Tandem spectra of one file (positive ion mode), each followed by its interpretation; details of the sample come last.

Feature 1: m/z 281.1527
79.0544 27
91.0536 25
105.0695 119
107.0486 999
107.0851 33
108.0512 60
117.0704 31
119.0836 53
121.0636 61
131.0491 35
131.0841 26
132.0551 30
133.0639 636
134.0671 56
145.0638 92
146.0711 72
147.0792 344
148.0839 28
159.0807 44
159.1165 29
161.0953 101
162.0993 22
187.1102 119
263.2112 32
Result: Composition C19H21O2+; not identified further. Elutes at 4.1 min.
Assigned peaks: 105.0695: C8H9+ | 107.0486: C7H7O+ | 121.0636: C8H9O+ | 133.0639: C9H9O+ | 145.0638: C10H9O+ | 147.0792: C10H11O+ | 161.0953: C11H13O+ | 187.1102: C13H15O+

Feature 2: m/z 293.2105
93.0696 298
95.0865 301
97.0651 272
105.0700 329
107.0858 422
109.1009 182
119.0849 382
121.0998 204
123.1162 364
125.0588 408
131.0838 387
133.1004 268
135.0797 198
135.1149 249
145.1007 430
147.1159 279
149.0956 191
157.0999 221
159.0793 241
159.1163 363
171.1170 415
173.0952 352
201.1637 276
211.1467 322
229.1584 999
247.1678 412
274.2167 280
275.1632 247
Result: Composition C18H29O3+; not identified further. Elutes at 4.4 min.
Assigned peaks: 93.0696: C7H9+ | 97.0651: C6H9O+ | 105.0700: C8H9+ | 107.0858: C8H11+ | 109.1009: C8H13+ | 119.0849: C9H11+ | 121.0998: C9H13+ | 123.1162: C9H15+ | 125.0588: C7H9O2+ | 135.0797: C9H11O+ | 145.1007: C11H13+ | 147.1159: C11H15+ | 149.0956: C10H13O+ | 157.0999: C12H13+ | 159.0793: C11H11O+ | 159.1163: C12H15+ | 201.1637: C15H21+ | 211.1467: C16H19+ | 229.1584: C16H21O+ | 247.1678: C16H23O2+

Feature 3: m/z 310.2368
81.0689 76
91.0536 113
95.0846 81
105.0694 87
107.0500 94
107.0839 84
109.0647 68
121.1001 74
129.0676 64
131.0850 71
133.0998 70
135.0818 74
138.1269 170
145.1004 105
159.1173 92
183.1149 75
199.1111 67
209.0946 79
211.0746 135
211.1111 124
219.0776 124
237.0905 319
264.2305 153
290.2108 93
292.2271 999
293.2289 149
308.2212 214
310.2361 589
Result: Composition C18H32NO3+; not identified further. Elutes at 4.2 min.
Assigned peaks: 81.0689: C6H9+ | 91.0536: C7H7+ | 95.0846: C7H11+ | 105.0694: C8H9+ | 109.0647: C7H9O+ | 121.1001: C9H13+ | 131.0850: C10H11+ | 138.1269: C9H16N+ | 145.1004: C11H13+ | 264.2305: C17H30NO+ | 292.2271: C18H30NO2+ | 310.2361: C18H32NO3+ precursor

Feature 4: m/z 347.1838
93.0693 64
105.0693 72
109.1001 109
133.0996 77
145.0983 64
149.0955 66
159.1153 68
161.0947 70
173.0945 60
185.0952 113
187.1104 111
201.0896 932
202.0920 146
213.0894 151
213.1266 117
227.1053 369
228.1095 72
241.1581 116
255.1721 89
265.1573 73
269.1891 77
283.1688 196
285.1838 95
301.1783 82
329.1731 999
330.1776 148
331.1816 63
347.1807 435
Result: Composition C20H27O5+; not identified further. Class: Prenol lipids. Elutes at 4.9 min.
Assigned peaks: 93.0693: C7H9+ | 105.0693: C8H9+ | 109.1001: C8H13+ | 149.0955: C10H13O+ | 159.1153: C12H15+ | 161.0947: C11H13O+ | 173.0945: C12H13O+ | 185.0952: C13H13O+ | 187.1104: C13H15O+ | 201.0896: C13H13O2+ | 213.0894: C14H13O2+ | 213.1266: C15H17O+ | 227.1053: C15H15O2+ | 241.1581: C17H21O+ | 255.1721: C18H23O+ | 265.1573: C19H21O+ | 269.1891: C19H25O+ | 283.1688: C19H23O2+ | 285.1838: C19H25O2+ | 301.1783: C19H25O3+ | 329.1731: C20H25O4+ | 347.1807: C20H27O5+ precursor

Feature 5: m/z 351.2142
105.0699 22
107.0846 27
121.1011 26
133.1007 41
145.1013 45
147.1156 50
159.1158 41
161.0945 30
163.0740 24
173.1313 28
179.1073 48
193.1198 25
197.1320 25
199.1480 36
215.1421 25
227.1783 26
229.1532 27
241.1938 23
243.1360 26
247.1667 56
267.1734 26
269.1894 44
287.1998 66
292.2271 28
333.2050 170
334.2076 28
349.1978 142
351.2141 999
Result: Tentative composition C20H31O5+. Elutes at 4.4 min.
Assigned peaks: 105.0699: C8H9+ | 107.0846: C8H11+ | 121.1011: C9H13+ | 145.1013: C11H13+ | 147.1156: C11H15+ | 159.1158: C12H15+ | 161.0945: C11H13O+ | 163.0740: C10H11O2+ | 173.1313: C13H17+ | 199.1480: C15H19+ | 215.1421: C15H19O+ | 227.1783: C17H23+ | 241.1938: C18H25+ | 247.1667: C16H23O2+ | 267.1734: C19H23O+ | 269.1894: C19H25O+ | 287.1998: C19H27O2+ | 333.2050: C20H29O4+ | 351.2141: C20H31O5+ precursor

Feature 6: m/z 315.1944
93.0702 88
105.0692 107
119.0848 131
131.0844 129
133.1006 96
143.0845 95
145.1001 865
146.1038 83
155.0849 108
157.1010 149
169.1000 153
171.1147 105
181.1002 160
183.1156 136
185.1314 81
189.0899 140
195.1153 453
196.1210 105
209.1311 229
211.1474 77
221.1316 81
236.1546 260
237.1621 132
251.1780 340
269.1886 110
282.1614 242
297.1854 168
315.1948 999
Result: Composition C20H27O3+; not identified further. Class: Prenol lipids. Elutes at 4.8 min.
Assigned peaks: 93.0702: C7H9+ | 105.0692: C8H9+ | 119.0848: C9H11+ | 131.0844: C10H11+ | 143.0845: C11H11+ | 145.1001: C11H13+ | 155.0849: C12H11+ | 157.1010: C12H13+ | 169.1000: C13H13+ | 181.1002: C14H13+ | 183.1156: C14H15+ | 185.1314: C14H17+ | 189.0899: C12H13O2+ | 195.1153: C15H15+ | 209.1311: C16H17+ | 211.1474: C16H19+ | 221.1316: C17H17+ | 236.1546: C18H20+• | 237.1621: C18H21+ | 251.1780: C19H23+ | 269.1886: C19H25O+ | 282.1614: C19H22O2+• | 315.1948: C20H27O3+ precursor

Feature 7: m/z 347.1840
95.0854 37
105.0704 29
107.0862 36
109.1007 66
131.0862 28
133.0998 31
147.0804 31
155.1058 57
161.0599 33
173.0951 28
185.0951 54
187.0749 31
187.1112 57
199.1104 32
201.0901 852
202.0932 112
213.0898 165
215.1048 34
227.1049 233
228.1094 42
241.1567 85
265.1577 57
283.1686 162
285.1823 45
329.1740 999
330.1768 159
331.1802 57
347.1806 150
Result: Composition C20H27O5+; not identified further. Class: Prenol lipids. Elutes at 4.9 min.
Assigned peaks: 109.1007: C8H13+ | 155.1058: C9H15O2+ | 185.0951: C13H13O+ | 187.1112: C13H15O+ | 201.0901: C13H13O2+ | 213.0898: C14H13O2+ | 227.1049: C15H15O2+ | 241.1567: C17H21O+ | 265.1577: C19H21O+ | 283.1686: C19H23O2+ | 285.1823: C19H25O2+ | 329.1740: C20H25O4+ | 347.1806: C20H27O5+ precursor

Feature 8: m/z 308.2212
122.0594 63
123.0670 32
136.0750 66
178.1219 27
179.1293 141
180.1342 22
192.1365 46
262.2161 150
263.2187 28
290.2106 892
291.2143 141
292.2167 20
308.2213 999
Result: Ion C18H30NO3+, likely [M+H]+ of C18H29NO3; structure open. Class: Pyridines and derivatives. Elutes at 4.3 min.
Assigned peaks: 122.0594: C7H8NO+ | 136.0750: C8H10NO+ | 179.1293: C11H17NO+• | 192.1365: C12H18NO+ | 262.2161: C17H28NO+ | 290.2106: C18H28NO2+ | 308.2213: C18H30NO3+ precursor

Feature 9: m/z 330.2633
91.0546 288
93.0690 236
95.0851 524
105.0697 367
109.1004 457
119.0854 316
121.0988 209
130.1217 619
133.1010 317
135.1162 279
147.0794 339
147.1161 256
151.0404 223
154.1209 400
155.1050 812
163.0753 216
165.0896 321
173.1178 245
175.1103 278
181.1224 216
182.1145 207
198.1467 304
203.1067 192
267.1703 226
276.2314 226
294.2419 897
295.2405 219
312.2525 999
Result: Ion C18H36NO4+, likely [M+H]+ of C18H35NO4; structure open. Elutes at 4.3 min.
Assigned peaks: 91.0546: C7H7+ | 93.0690: C7H9+ | 95.0851: C7H11+ | 105.0697: C8H9+ | 109.1004: C8H13+ | 119.0854: C9H11+ | 130.1217: C7H16NO+ | 135.1162: C10H15+ | 147.0794: C10H11O+ | 147.1161: C11H15+ | 154.1209: C9H16NO+ | 155.1050: C9H15O2+ | 163.0753: C10H11O2+ | 165.0896: C10H13O2+ | 175.1103: C12H15O+ | 198.1467: C11H20NO2+ | 276.2314: C18H30NO+ | 294.2419: C18H32NO2+ | 312.2525: C18H34NO3+

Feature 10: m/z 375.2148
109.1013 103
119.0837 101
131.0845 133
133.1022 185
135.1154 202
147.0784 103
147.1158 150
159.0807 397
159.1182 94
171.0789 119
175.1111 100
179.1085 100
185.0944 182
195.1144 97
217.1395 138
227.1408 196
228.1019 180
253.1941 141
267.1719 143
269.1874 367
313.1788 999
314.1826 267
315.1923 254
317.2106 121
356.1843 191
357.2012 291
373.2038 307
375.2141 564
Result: Composition C22H31O5+; not identified further. Elutes at 4.6 min.
Assigned peaks: 109.1013: C8H13+ | 131.0845: C10H11+ | 135.1154: C10H15+ | 147.1158: C11H15+ | 171.0789: C12H11O+ | 175.1111: C12H15O+ | 185.0944: C13H13O+ | 227.1408: C16H19O+ | 253.1941: C19H25+ | 267.1719: C19H23O+ | 269.1874: C19H25O+ | 313.1788: C20H25O3+ | 315.1923: C20H27O3+ | 317.2106: C20H29O3+ | 375.2141: C22H31O5+ precursor

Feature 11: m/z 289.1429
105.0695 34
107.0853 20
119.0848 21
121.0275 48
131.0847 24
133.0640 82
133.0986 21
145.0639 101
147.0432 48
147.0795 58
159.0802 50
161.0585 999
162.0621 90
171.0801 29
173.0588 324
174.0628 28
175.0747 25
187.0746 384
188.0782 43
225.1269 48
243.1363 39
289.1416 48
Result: Composition C17H21O4+; not identified further. Class: Prenol lipids. Elutes at 4.7 min.
Assigned peaks: 121.0275: C7H5O2+ | 133.0640: C9H9O+ | 145.0639: C10H9O+ | 147.0432: C9H7O2+ | 147.0795: C10H11O+ | 159.0802: C11H11O+ | 161.0585: C10H9O2+ | 173.0588: C11H9O2+ | 187.0746: C12H11O2+ | 225.1269: C16H17O+ | 289.1416: C17H21O4+ precursor

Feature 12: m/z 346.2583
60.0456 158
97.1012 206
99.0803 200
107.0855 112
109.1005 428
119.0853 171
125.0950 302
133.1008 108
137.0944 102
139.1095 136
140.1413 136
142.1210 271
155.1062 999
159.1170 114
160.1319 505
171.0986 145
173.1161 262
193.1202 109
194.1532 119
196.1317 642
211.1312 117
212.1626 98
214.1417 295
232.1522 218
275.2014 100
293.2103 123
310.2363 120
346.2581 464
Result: Ion C18H36NO5+, likely [M+H]+ of C18H35NO5; structure open. Elutes at 4.2 min.
Assigned peaks: 97.1012: C7H13+ | 99.0803: C6H11O+ | 107.0855: C8H11+ | 109.1005: C8H13+ | 119.0853: C9H11+ | 125.0950: C8H13O+ | 137.0944: C9H13O+ | 142.1210: C8H16NO+ | 155.1062: C9H15O2+ | 160.1319: C8H18NO2+ | 173.1161: C9H17O3+ | 212.1626: C12H22NO2+ | 214.1417: C11H20NO3+ | 232.1522: C11H22NO4+ | 293.2103: C18H29O3+ | 310.2363: C18H32NO3+ | 346.2581: C18H36NO5+ precursor

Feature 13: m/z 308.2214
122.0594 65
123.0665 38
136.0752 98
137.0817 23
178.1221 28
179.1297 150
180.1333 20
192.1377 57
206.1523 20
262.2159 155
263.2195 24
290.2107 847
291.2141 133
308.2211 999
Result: Ion C18H30NO3+, likely [M+H]+ of C18H29NO3; structure open. Class: Pyridines and derivatives. Elutes at 4.4 min.
Assigned peaks: 122.0594: C7H8NO+ | 136.0752: C8H10NO+ | 179.1297: C11H17NO+• | 192.1377: C12H18NO+ | 262.2159: C17H28NO+ | 290.2107: C18H28NO2+ | 308.2211: C18H30NO3+ precursor

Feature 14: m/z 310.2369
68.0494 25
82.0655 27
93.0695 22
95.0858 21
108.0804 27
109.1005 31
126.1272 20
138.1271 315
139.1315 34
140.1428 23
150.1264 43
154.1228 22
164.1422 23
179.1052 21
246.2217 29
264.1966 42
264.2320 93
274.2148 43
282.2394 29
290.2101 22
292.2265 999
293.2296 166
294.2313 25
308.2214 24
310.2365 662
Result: Composition C18H32NO3+; not identified further. Elutes at 4.2 min.
Assigned peaks: 138.1271: C9H16N+ | 150.1264: C10H16N+ | 264.2320: C17H30NO+ | 274.2148: C18H28NO+ | 292.2265: C18H30NO2+ | 310.2365: C18H32NO3+ precursor

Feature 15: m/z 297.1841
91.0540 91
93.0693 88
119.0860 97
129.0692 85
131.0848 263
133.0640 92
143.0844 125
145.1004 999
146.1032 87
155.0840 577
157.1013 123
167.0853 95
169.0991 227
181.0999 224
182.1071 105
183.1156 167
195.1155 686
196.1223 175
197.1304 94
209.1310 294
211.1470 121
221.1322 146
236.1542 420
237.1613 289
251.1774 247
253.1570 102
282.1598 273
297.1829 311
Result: Composition C20H25O2+; not identified further. Class: Prenol lipids. Elutes at 5.0 min.
Assigned peaks: 91.0540: C7H7+ | 93.0693: C7H9+ | 129.0692: C10H9+ | 131.0848: C10H11+ | 133.0640: C9H9O+ | 143.0844: C11H11+ | 145.1004: C11H13+ | 155.0840: C12H11+ | 157.1013: C12H13+ | 167.0853: C13H11+ | 181.0999: C14H13+ | 182.1071: C14H14+• | 183.1156: C14H15+ | 195.1155: C15H15+ | 197.1304: C15H17+ | 209.1310: C16H17+ | 211.1470: C16H19+ | 221.1322: C17H17+ | 236.1542: C18H20+• | 237.1613: C18H21+ | 251.1774: C19H23+ | 253.1570: C18H21O+ | 282.1598: C19H22O2+• | 297.1829: C20H25O2+ precursor

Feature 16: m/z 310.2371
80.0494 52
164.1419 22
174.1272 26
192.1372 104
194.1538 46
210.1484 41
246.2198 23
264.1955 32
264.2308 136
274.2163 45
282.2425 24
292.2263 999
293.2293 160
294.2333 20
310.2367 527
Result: Composition C18H32NO3+; not identified further. Elutes at 4.2 min.
Assigned peaks: 80.0494: C5H6N+ | 192.1372: C12H18NO+ | 194.1538: C12H20NO+ | 210.1484: C12H20NO2+ | 264.2308: C17H30NO+ | 274.2163: C18H28NO+ | 292.2263: C18H30NO2+ | 310.2367: C18H32NO3+ precursor

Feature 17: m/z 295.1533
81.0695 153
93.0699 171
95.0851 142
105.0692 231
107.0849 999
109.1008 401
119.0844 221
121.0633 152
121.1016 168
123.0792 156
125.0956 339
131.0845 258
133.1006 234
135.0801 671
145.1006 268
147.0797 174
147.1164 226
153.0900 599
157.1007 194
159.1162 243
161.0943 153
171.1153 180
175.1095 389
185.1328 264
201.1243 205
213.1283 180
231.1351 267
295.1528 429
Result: Ion C16H23O5+, likely [M+H]+ of C16H22O5; structure open. Elutes at 4.0 min.
Assigned peaks: 81.0695: C6H9+ | 93.0699: C7H9+ | 95.0851: C7H11+ | 105.0692: C8H9+ | 107.0849: C8H11+ | 109.1008: C8H13+ | 119.0844: C9H11+ | 121.0633: C8H9O+ | 123.0792: C8H11O+ | 125.0956: C8H13O+ | 131.0845: C10H11+ | 135.0801: C9H11O+ | 145.1006: C11H13+ | 147.0797: C10H11O+ | 147.1164: C11H15+ | 153.0900: C9H13O2+ | 157.1007: C12H13+ | 159.1162: C12H15+ | 161.0943: C11H13O+ | 171.1153: C13H15+ | 295.1528: C16H23O5+ precursor

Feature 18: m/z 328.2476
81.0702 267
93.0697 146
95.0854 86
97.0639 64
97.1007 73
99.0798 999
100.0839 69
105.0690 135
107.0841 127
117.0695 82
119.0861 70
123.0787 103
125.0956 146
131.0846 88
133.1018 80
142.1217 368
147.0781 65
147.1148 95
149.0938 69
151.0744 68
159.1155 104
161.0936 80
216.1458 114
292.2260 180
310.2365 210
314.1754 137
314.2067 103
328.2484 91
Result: Ion C18H34NO4+, likely [M+H]+ of C18H33NO4; structure open. Elutes at 4.2 min.
Possible structures for C18H33NO4 [M+H]+ (probability): 9-nitrooctadecenoic acid, CCCCCCCCC=C(CCCCCCCC(=O)O)[N+](=O)[O-], p=15% | other, p=85%
Assigned peaks: 81.0702: C6H9+ | 93.0697: C7H9+ | 95.0854: C7H11+ | 97.0639: C6H9O+ | 97.1007: C7H13+ | 99.0798: C6H11O+ | 105.0690: C8H9+ | 107.0841: C8H11+ | 117.0695: C9H9+ | 125.0956: C8H13O+ | 131.0846: C10H11+ | 142.1217: C8H16NO+ | 151.0744: C9H11O2+ | 159.1155: C12H15+ | 292.2260: C18H30NO2+ | 310.2365: C18H32NO3+ | 328.2484: C18H34NO4+ precursor

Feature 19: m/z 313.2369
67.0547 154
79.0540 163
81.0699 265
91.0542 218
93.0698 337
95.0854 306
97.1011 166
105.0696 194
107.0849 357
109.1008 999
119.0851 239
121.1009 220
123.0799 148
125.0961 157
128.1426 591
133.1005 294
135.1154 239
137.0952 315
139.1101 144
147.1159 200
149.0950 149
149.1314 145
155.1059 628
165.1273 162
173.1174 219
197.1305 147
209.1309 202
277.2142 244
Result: Composition C18H33O4+; not identified further. Elutes at 4.8 min.
Assigned peaks: 67.0547: C5H7+ | 79.0540: C6H7+ | 81.0699: C6H9+ | 91.0542: C7H7+ | 93.0698: C7H9+ | 95.0854: C7H11+ | 97.1011: C7H13+ | 105.0696: C8H9+ | 107.0849: C8H11+ | 109.1008: C8H13+ | 119.0851: C9H11+ | 121.1009: C9H13+ | 123.0799: C8H11O+ | 125.0961: C8H13O+ | 135.1154: C10H15+ | 137.0952: C9H13O+ | 139.1101: C9H15O+ | 147.1159: C11H15+ | 149.0950: C10H13O+ | 149.1314: C11H17+ | 155.1059: C9H15O2+ | 165.1273: C11H17O+ | 197.1305: C15H17+ | 277.2142: C18H29O2+

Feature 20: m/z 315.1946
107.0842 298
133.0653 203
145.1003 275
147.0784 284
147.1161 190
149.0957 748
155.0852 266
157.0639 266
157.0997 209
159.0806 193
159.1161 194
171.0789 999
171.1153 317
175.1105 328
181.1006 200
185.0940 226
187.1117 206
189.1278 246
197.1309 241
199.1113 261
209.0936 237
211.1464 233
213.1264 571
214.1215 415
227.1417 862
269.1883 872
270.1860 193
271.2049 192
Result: Composition C20H27O3+; not identified further. Elutes at 4.7 min.
Assigned peaks: 107.0842: C8H11+ | 145.1003: C11H13+ | 147.1161: C11H15+ | 149.0957: C10H13O+ | 155.0852: C12H11+ | 157.0639: C11H9O+ | 157.0997: C12H13+ | 159.1161: C12H15+ | 171.0789: C12H11O+ | 171.1153: C13H15+ | 175.1105: C12H15O+ | 181.1006: C14H13+ | 187.1117: C13H15O+ | 197.1309: C15H17+ | 199.1113: C14H15O+ | 211.1464: C16H19+ | 213.1264: C15H17O+ | 227.1417: C16H19O+ | 269.1883: C19H25O+ | 271.2049: C19H27O+

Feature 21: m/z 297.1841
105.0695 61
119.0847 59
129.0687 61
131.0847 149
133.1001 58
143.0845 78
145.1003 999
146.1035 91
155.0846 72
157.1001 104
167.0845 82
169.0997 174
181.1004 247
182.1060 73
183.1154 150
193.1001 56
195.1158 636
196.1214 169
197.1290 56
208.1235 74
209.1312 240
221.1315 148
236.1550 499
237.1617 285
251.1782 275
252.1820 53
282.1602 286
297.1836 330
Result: Composition C20H25O2+; not identified further. Elutes at 4.9 min.
Assigned peaks: 105.0695: C8H9+ | 119.0847: C9H11+ | 129.0687: C10H9+ | 131.0847: C10H11+ | 143.0845: C11H11+ | 145.1003: C11H13+ | 155.0846: C12H11+ | 157.1001: C12H13+ | 167.0845: C13H11+ | 169.0997: C13H13+ | 181.1004: C14H13+ | 183.1154: C14H15+ | 193.1001: C15H13+ | 195.1158: C15H15+ | 209.1312: C16H17+ | 221.1315: C17H17+ | 236.1550: C18H20+• | 237.1617: C18H21+ | 251.1782: C19H23+ | 282.1602: C19H22O2+• | 297.1836: C20H25O2+ precursor

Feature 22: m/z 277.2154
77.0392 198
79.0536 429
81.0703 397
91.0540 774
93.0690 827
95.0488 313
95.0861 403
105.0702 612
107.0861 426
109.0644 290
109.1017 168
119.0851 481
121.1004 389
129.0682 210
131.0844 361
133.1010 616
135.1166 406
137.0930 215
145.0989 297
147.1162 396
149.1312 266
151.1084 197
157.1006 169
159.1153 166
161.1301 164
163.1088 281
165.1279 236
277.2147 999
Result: Composition C18H29O2+; not identified further. Elutes at 4.8 min.
Assigned peaks: 79.0536: C6H7+ | 81.0703: C6H9+ | 91.0540: C7H7+ | 93.0690: C7H9+ | 95.0488: C6H7O+ | 105.0702: C8H9+ | 109.0644: C7H9O+ | 119.0851: C9H11+ | 121.1004: C9H13+ | 131.0844: C10H11+ | 135.1166: C10H15+ | 147.1162: C11H15+ | 149.1312: C11H17+ | 159.1153: C12H15+ | 277.2147: C18H29O2+ precursor

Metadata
Organism or sample type: Mus musculus
Instrument: maXis
Preparation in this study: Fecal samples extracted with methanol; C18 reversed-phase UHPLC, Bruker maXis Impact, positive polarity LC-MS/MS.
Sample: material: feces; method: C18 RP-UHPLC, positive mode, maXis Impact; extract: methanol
Title: SEED Mouse Fecal
